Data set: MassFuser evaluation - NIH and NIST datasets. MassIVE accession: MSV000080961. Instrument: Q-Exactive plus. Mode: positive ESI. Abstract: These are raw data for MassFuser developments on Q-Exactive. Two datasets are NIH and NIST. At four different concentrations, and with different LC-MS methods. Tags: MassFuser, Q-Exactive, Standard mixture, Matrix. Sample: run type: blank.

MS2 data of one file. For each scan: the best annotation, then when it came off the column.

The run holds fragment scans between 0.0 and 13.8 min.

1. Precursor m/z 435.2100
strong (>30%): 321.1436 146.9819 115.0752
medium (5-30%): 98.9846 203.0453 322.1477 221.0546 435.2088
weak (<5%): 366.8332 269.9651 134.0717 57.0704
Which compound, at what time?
Ion C18H37NaO8P+, likely [M+Na]+ of C18H37O8P; structure open. Estimated probability 0.97. Retention 11.3 min.
Structure candidates for C18H37O8P [M+Na]+, most likely first: bis(2-butoxyethyl) 2-(4-oxobutoxy)ethyl phosphate, CCCCOCCOP(=O)(OCCOCCCC)OCCOCCCC=O (0.11) | CCCCOCCOP(=O)(OCCOCCCC)OCCOC(=O)CCC (in silico) (0.08) | CCCCOCCOP(=O)(OCCOCCCC)OCCOC(=O)C(C)C (in silico) (0.03) | not listed (0.78)
Peaks: 435.2088 C18H37NaO8P+ precursor | 321.1436 C12H27NaO6P+ | 221.0546 C6H15NaO5P+ | 203.0453 C6H13NaO4P+ | 146.9819 C2H5NaO4P+ | 115.0752 C6H11O2+

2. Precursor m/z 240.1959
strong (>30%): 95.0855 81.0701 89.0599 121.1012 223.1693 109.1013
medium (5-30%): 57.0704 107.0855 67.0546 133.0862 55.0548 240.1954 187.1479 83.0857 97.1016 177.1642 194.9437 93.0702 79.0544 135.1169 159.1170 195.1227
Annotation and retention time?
Composition C14H26NO2+; not identified further. Estimated probability 0.99. Retention 8.2 min.
Peaks: 240.1954 C14H26NO2+ precursor | 223.1693 C14H23O2+ (loss of NH3) | 187.1479 C14H19+ (loss of 2 H2O + NH3) | 177.1642 C13H21+ (loss of CH5NO2) | 159.1170 C12H15+ (loss of C2H11NO2) | 135.1169 C10H15+ | 121.1012 C9H13+ | 109.1013 C8H13+ | 107.0855 C8H11+ | 97.1016 C7H13+ | 95.0855 C7H11+ | 93.0702 C7H9+ | 83.0857 C6H11+ | 81.0701 C6H9+ | 79.0544 C6H7+ | 67.0546 C5H7+ | 57.0704 C4H9+ | 55.0548 C4H7+

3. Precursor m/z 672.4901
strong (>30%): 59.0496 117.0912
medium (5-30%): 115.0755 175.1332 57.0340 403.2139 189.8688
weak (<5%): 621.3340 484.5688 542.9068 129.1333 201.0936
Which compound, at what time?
Ion C33H70NO12+, likely [M+NH4]+ of C33H66O12; structure open. Class: Organooxygen compounds. Estimated probability 0.96. Retention 9.9 min.
Structure candidates for C33H66O12 [M+NH4]+, most likely first: CC(O)COC(C)COC(C)COC(C)COC(C)COC(C)COC(C)COC(C)COC(C)COC(C)COCC1CO1 (in silico) (0.08) | CC(CO)OCC(C)OCC(C)OCC(C)OCC(C)OCC(C)OCC(C)OCC(C)OCC(C)OCC(C)OCC1CO1 (in silico) (0.03) | not listed (0.89)
Peaks: 175.1332 C9H19O3+ | 117.0912 C6H13O2+ | 115.0755 C6H11O2+ | 59.0496 C3H7O+ | 57.0340 C3H5O+

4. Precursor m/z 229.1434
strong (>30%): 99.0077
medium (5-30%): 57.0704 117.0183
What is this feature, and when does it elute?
Ion C12H21O4+, likely [M+H]+ of C12H20O4; structure open. Class: Fatty Acyls. Estimated probability 0.99. Retention 10.8 min.
Structure candidates for C12H20O4 [M+H]+, most likely first: bis(2-methylpropyl) (E)-but-2-enedioate, CC(C)COC(=O)C=CC(=O)OCC(C)C (0.30) | Dibutyl maleate, CCCCOC(=O)C=CC(=O)OCCCC (0.29) | bis(2-methylpropyl) 2-methylidenepropanedioate, C=C(C(=O)OCC(C)C)C(=O)OCC(C)C (0.05) | not listed (0.36)
Peaks: 117.0183 C4H5O4+ | 99.0077 C4H3O3+ | 57.0704 C4H9+

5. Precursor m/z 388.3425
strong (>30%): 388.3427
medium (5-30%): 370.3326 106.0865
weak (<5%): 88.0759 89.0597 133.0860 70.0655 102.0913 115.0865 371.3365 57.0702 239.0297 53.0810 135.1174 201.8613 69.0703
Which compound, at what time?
Composition C22H46NO4+; not identified further. Estimated probability 0.98. Retention 8.3 min.
Structure candidates for C22H45NO4 [M+H]+, most likely first: 18-[bis(2-hydroxyethyl)amino]octadecanoic acid, O=C(O)CCCCCCCCCCCCCCCCCN(CCO)CCO (0.16) | not listed (0.84)
Peaks: 388.3427 C22H46NO4+ precursor | 370.3326 C22H44NO3+ (loss of H2O) | 106.0865 C4H12NO2+ | 102.0913 C5H12NO+ | 88.0759 C4H10NO+ | 70.0655 C4H8N+ | 57.0702 C4H9+

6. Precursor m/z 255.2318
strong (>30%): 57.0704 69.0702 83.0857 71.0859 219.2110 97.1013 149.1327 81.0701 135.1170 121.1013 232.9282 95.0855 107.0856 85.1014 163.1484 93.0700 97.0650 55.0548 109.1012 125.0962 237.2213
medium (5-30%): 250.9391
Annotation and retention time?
Composition C16H31O2+; not identified further. Class: Fatty Acyls. Estimated probability 1.00. Retention 11.3 min.
Peaks: 237.2213 C16H29O+ (loss of H2O) | 219.2110 C16H27+ (loss of 2 H2O) | 135.1170 C10H15+ | 125.0962 C8H13O+ | 121.1013 C9H13+ | 109.1012 C8H13+ | 107.0856 C8H11+ | 97.1013 C7H13+ | 97.0650 C6H9O+ | 95.0855 C7H11+ | 93.0700 C7H9+ | 85.1014 C6H13+ | 83.0857 C6H11+ | 81.0701 C6H9+ | 71.0859 C5H11+ | 69.0702 C5H9+ | 57.0704 C4H9+ | 55.0548 C4H7+

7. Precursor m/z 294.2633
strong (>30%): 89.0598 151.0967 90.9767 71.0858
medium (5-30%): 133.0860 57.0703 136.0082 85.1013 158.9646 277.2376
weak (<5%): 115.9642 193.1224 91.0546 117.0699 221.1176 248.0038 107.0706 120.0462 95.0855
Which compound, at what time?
Ion C15H36NO4+, likely [M+NH4]+ of C15H32O4; structure open. Class: Organooxygen compounds. Estimated probability 0.97. Retention 10.3 min.
Structure candidates for C15H32O4 [M+NH4]+, most likely first: 2-[2-(2-nonoxyethoxy)ethoxy]ethanol, CCCCCCCCCOCCOCCOCCO (0.49) | 2-[2-[2-(7-methyloctoxy)ethoxy]ethoxy]ethanol, CC(C)CCCCCCOCCOCCOCCO (0.04) | 2-[2-[2-(6-methyloctoxy)ethoxy]ethoxy]ethanol, CCC(C)CCCCCOCCOCCOCCO (0.04) | not listed (0.43)
Peaks: 277.2376 C15H33O4+ (loss of NH3) | 151.0967 C6H15O4+ | 91.0546 C7H7+ | 85.1013 C6H13+ | 71.0858 C5H11+ | 57.0703 C4H9+

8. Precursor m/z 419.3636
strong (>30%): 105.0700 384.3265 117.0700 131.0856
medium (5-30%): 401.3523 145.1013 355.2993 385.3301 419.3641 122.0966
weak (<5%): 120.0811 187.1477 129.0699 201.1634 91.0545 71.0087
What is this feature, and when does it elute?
Ion C26H47N2O2+, likely [M+H]+ of C26H46N2O2; structure open. Estimated probability 0.84. Retention 9.0 min.
Peaks: 419.3641 C26H47N2O2+ precursor | 401.3523 C26H45N2O+ (loss of H2O) | 384.3265 C26H42NO+ (loss of H2O + NH3) | 355.2993 C25H39O+ (loss of CH8N2O) | 145.1013 C11H13+ | 131.0856 C10H11+ | 122.0966 C8H12N+ | 120.0811 C8H10N+ | 117.0700 C9H9+ | 105.0700 C8H9+

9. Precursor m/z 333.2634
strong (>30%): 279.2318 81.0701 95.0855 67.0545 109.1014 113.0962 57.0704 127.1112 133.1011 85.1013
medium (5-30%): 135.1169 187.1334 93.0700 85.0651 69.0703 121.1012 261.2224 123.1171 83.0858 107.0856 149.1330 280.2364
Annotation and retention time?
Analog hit: FA 18:1;O2 | [M+H]+ | delta +18.0106 | +H2O. Ion formula C18H37O5+. Reads as water added: a hydrated form, or a less dehydrated ion of the same compound. Treat the relationship as a lead only. Retention 8.2 min.
Peaks: 279.2318 C18H31O2+ (loss of 3 H2O) | 261.2224 C18H29O+ (loss of H8O4) | 187.1334 C10H19O3+ | 149.1330 C11H17+ | 135.1169 C10H15+ | 133.1011 C10H13+ | 127.1112 C8H15O+ | 123.1171 C9H15+ | 121.1012 C9H13+ | 113.0962 C7H13O+ | 109.1014 C8H13+ | 107.0856 C8H11+ | 95.0855 C7H11+ | 93.0700 C7H9+ | 85.1013 C6H13+ | 85.0651 C5H9O+ | 83.0858 C6H11+ | 81.0701 C6H9+ | 69.0703 C5H9+ | 67.0545 C5H7+ | 57.0704 C4H9+

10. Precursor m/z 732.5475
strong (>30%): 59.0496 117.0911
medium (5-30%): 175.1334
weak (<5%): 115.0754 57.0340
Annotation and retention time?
[M+NH4]+ of C36H74O13: PPG (12), CC(O)COC(C)COC(C)COC(C)COC(C)COC(C)COC(C)COC(C)COC(C)COC(C)COC(C)COC(C)CO. Class: Organooxygen compounds. Estimated probability 0.95. Retention 10.2 min.
Structure candidates for C36H74O13 [M+NH4]+, most likely first: PPG (12), CC(O)COC(C)COC(C)COC(C)COC(C)COC(C)COC(C)COC(C)COC(C)COC(C)COC(C)COC(C)CO (0.95) | not listed (0.05)
Peaks: 175.1334 C9H19O3+ | 117.0911 C6H13O2+ | 59.0496 C3H7O+

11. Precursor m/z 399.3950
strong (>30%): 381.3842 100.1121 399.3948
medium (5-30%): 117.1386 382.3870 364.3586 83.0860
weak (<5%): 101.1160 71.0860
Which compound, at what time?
Ion C24H51N2O2+, likely [M+H]+ of C24H50N2O2; structure open. Class: Fatty Acyls. Estimated probability 1.00. Retention 8.8 min.
Structure candidates for C24H50N2O2 [M+H]+, most likely first: N-(6-aminohexyl)-12-hydroxyoctadecanamide, CCCCCCC(O)CCCCCCCCCCC(=O)NCCCCCCN (0.30) | CCCCCCCCCCCCCCCC(O)CC(=O)NCCCCCCN (in silico) (0.04) | CCCCCCCCC(O)CCCCCCCCC(=O)NCCCCCCN (in silico) (0.03) | not listed (0.63)
Peaks: 399.3948 C24H51N2O2+ precursor | 381.3842 C24H49N2O+ (loss of H2O) | 364.3586 C24H46NO+ (loss of H2O + NH3) | 117.1386 C6H17N2+ | 100.1121 C6H14N+ | 83.0860 C6H11+

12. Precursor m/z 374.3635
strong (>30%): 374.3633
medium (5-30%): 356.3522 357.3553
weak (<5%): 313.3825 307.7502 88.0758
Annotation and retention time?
Composition C22H48NO3+; not identified further. Estimated probability 0.93. Retention 8.6 min.
Peaks: 374.3633 C22H48NO3+ precursor | 356.3522 C22H46NO2+ (loss of H2O) | 88.0758 C4H10NO+

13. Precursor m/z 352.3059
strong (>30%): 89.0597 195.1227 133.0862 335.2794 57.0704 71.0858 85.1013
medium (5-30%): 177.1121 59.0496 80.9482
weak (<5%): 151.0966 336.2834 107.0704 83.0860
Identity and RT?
Ion C18H42NO5+, likely [M+NH4]+ of C18H38O5; structure open. Class: Organooxygen compounds. Estimated probability 0.96. Retention 10.9 min.
Structure candidates for C18H38O5 [M+NH4]+, most likely first: 2-[2-[2-(2-decoxyethoxy)ethoxy]ethoxy]ethanol, CCCCCCCCCCOCCOCCOCCOCCO (0.20) | 2-[2-[2-[2-(8-methylnonoxy)ethoxy]ethoxy]ethoxy]ethanol, CC(C)CCCCCCCOCCOCCOCCOCCO (0.05) | not listed (0.75)
Peaks: 335.2794 C18H39O5+ (loss of NH3) | 195.1227 C8H19O5+ | 151.0966 C6H15O4+ | 85.1013 C6H13+ | 71.0858 C5H11+ | 59.0496 C3H7O+ | 57.0704 C4H9+

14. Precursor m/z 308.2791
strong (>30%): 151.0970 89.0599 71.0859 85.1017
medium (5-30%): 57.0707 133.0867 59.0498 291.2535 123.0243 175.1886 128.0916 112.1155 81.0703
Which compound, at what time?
Ion C16H38NO4+, likely [M+NH4]+ of C16H34O4; structure open. Class: Organooxygen compounds. Estimated probability 0.95. Retention 11.0 min.
Structure candidates for C16H34O4 [M+NH4]+, most likely first: 2-[2-(2-decoxyethoxy)ethoxy]ethanol, CCCCCCCCCCOCCOCCOCCO (0.49) | 2-[2-[2-(8-methylnonoxy)ethoxy]ethoxy]ethanol, CC(C)CCCCCCCOCCOCCOCCO (0.14) | 2-[2-[2-(3-methylnonoxy)ethoxy]ethoxy]ethanol, CCCCCCC(C)CCOCCOCCOCCO (0.06) | 2-[2-[2-(7-methylnonoxy)ethoxy]ethoxy]ethanol, CCC(C)CCCCCCOCCOCCOCCO (0.04) | not listed (0.27)
Peaks: 291.2535 C16H35O4+ (loss of NH3) | 151.0970 C6H15O4+ | 85.1017 C6H13+ | 81.0703 C6H9+ | 71.0859 C5H11+ | 59.0498 C3H7O+ | 57.0707 C4H9+

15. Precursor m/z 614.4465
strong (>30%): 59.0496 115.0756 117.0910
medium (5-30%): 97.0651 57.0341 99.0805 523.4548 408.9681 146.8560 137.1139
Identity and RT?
Ion C30H64NO11+, likely [M+NH4]+ of C30H60O11; structure open. Class: Organooxygen compounds. Estimated probability 0.94. Retention 9.2 min.
Structure candidates for C30H60O11 [M+NH4]+, most likely first: CC(O)COC(C)COC(C)COC(C)COC(C)COC(C)COC(C)COC(C)COC(C)COCC1CO1 (in silico) (0.16) | CC(CO)OCC(C)OCC(C)OCC(C)OCC(C)OCC(C)OCC(C)OCC(C)OCC(C)OCC1CO1 (in silico) (0.06) | not listed (0.78)
Peaks: 117.0910 C6H13O2+ | 115.0756 C6H11O2+ | 99.0805 C6H11O+ | 97.0651 C6H9O+ | 59.0496 C3H7O+ | 57.0341 C3H5O+

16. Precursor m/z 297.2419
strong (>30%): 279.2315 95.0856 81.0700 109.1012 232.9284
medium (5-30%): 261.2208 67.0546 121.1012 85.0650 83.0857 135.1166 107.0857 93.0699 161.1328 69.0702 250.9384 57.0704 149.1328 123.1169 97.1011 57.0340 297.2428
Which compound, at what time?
Composition C18H33O3+; not identified further. Estimated probability 1.00. Retention 9.9 min.
Peaks: 297.2428 C18H33O3+ precursor | 279.2315 C18H31O2+ (loss of H2O) | 261.2208 C18H29O+ (loss of 2 H2O) | 161.1328 C12H17+ | 149.1328 C11H17+ | 135.1166 C10H15+ | 123.1169 C9H15+ | 121.1012 C9H13+ | 109.1012 C8H13+ | 107.0857 C8H11+ | 97.1011 C7H13+ | 95.0856 C7H11+ | 93.0699 C7H9+ | 85.0650 C5H9O+ | 83.0857 C6H11+ | 81.0700 C6H9+ | 69.0702 C5H9+ | 67.0546 C5H7+ | 57.0704 C4H9+ | 57.0340 C3H5O+

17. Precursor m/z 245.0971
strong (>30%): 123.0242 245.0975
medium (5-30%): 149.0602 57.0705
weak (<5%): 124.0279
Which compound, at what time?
Ion C15H14FO2+, likely [M+H]+ of C15H13FO2; structure open. Class: Benzene and substituted derivatives. Estimated probability 0.98. Retention 10.9 min.
Peaks: 245.0975 C15H14FO2+ precursor | 149.0602 C9H9O2+ (loss of C6H5F) | 123.0242 C7H4FO+ | 57.0705 C4H9+

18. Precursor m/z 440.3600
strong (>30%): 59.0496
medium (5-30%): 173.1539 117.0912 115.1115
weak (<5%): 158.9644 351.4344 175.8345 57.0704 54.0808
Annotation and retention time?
Ion C22H50NO7+, likely [M+NH4]+ of C22H46O7; structure open. Class: Organooxygen compounds. Estimated probability 0.99. Retention 10.4 min.
Structure candidates for C22H46O7 [M+NH4]+, most likely first: CCCCOCC(C)OCC(C)OCC(C)OCC(C)OCC(C)OCC(C)O (0.44) | CCCCOC(C)COC(C)COC(C)COC(C)COC(C)COC(C)CO (0.14) | CC(C)COC(C)COC(C)COC(C)COC(C)COC(C)COC(C)CO (0.05) | not listed (0.37)
Peaks: 173.1539 C10H21O2+ | 117.0912 C6H13O2+ | 115.1115 C7H15O+ | 59.0496 C3H7O+

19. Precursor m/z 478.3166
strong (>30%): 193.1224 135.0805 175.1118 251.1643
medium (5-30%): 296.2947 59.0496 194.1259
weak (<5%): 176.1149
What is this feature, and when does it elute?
Ion C27H44NO6+, likely [M+NH4]+ of C27H40O6; structure open. Class: Benzene and substituted derivatives. Estimated probability 0.98. Retention 10.8 min.
Structure candidates for C27H40O6 [M+NH4]+, most likely first: CC(O)COC(C)COc1ccc(C(C)(C)c2ccc(OCC(C)OCC(C)O)cc2)cc1 (0.30) | CC(CO)OCC(C)Oc1ccc(C(C)(C)c2ccc(OC(C)COC(C)CO)cc2)cc1 (0.05) | not listed (0.65)
Peaks: 296.2947 C19H38NO+ | 251.1643 C15H23O3+ | 193.1224 C12H17O2+ | 175.1118 C12H15O+ | 135.0805 C9H11O+ | 59.0496 C3H7O+

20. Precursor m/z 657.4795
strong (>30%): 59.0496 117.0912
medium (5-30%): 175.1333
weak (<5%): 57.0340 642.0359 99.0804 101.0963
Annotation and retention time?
[M+H]+ of C33H68O12: PPG (11), CC(O)COC(C)COC(C)COC(C)COC(C)COC(C)COC(C)COC(C)COC(C)COC(C)COC(C)CO. Class: Organooxygen compounds. Estimated probability 0.92. Retention 9.4 min.
Structure candidates for C33H68O12 [M+H]+, most likely first: PPG (11), CC(O)COC(C)COC(C)COC(C)COC(C)COC(C)COC(C)COC(C)COC(C)COC(C)COC(C)CO (0.92) | not listed (0.08)
Peaks: 175.1333 C9H19O3+ | 117.0912 C6H13O2+ | 59.0496 C3H7O+ | 57.0340 C3H5O+

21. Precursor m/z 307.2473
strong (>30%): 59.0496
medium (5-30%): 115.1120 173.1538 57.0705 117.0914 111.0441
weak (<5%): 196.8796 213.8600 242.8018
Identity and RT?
Ion C16H35O5+, likely [M+H]+ of C16H34O5; structure open. Class: Organooxygen compounds. Estimated probability 0.99. Retention 8.2 min.
Structure candidates for C16H34O5 [M+H]+, most likely first: CCCCOCC(C)OCC(C)OCC(C)OCC(C)O (0.30) | 3-[3-[3-(3-butoxypropoxy)propoxy]propoxy]propan-1-ol, CCCCOCCCOCCCOCCCOCCCO (0.24) | 2-[2-[2-(2-butoxypropoxy)propoxy]propoxy]propan-1-ol, CCCCOC(C)COC(C)COC(C)COC(C)CO (0.05) | not listed (0.41)
Peaks: 173.1538 C10H21O2+ | 117.0914 C6H13O2+ | 115.1120 C7H15O+ | 111.0441 C6H7O2+ | 59.0496 C3H7O+ | 57.0705 C4H9+

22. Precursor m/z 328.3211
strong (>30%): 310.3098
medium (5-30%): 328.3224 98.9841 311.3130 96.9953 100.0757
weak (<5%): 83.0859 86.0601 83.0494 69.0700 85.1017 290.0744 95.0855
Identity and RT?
Ion C20H42NO2+, likely [M+H]+ of C20H41NO2; structure open. Estimated probability 0.84. Retention 11.0 min.
Peaks: 328.3224 C20H42NO2+ precursor | 310.3098 C20H40NO+ (loss of H2O) | 100.0757 C5H10NO+ | 86.0601 C4H8NO+ | 83.0859 C6H11+

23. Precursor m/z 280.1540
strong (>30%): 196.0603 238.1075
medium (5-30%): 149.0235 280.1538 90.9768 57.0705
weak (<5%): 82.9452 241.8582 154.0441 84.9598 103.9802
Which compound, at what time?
Composition C15H22NO4+; not identified further. Estimated probability 0.99. Retention 10.4 min.
Peaks: 280.1538 C15H22NO4+ precursor | 238.1075 C12H16NO4+ (loss of C3H6) | 196.0603 C9H10NO4+ (loss of C6H12) | 149.0235 C8H5O3+ | 57.0705 C4H9+

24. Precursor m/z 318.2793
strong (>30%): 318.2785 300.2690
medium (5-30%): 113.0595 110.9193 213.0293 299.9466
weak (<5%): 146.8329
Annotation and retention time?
Composition C21H36NO+; not identified further. Estimated probability 0.92. Retention 8.5 min.
Peaks: 318.2785 C21H36NO+ precursor | 300.2690 C21H34N+ (loss of H2O)

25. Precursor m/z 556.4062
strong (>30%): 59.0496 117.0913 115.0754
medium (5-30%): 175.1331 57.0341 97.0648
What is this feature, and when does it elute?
Ion C27H58NO10+, likely [M+NH4]+ of C27H54O10; structure open. Estimated probability 0.95. Retention 8.2 min.
Structure candidates for C27H54O10 [M+NH4]+, most likely first: CC(O)COC(C)COC(C)COC(C)COC(C)COC(C)COC(C)COC(C)COCC1CO1 (in silico) (0.11) | CC(CO)OCC(C)OCC(C)OCC(C)OCC(C)OCC(C)OCC(C)OCC(C)OCC1CO1 (in silico) (0.03) | not listed (0.86)
Peaks: 175.1331 C9H19O3+ | 117.0913 C6H13O2+ | 115.0754 C6H11O2+ | 97.0648 C6H9O+ | 59.0496 C3H7O+ | 57.0341 C3H5O+
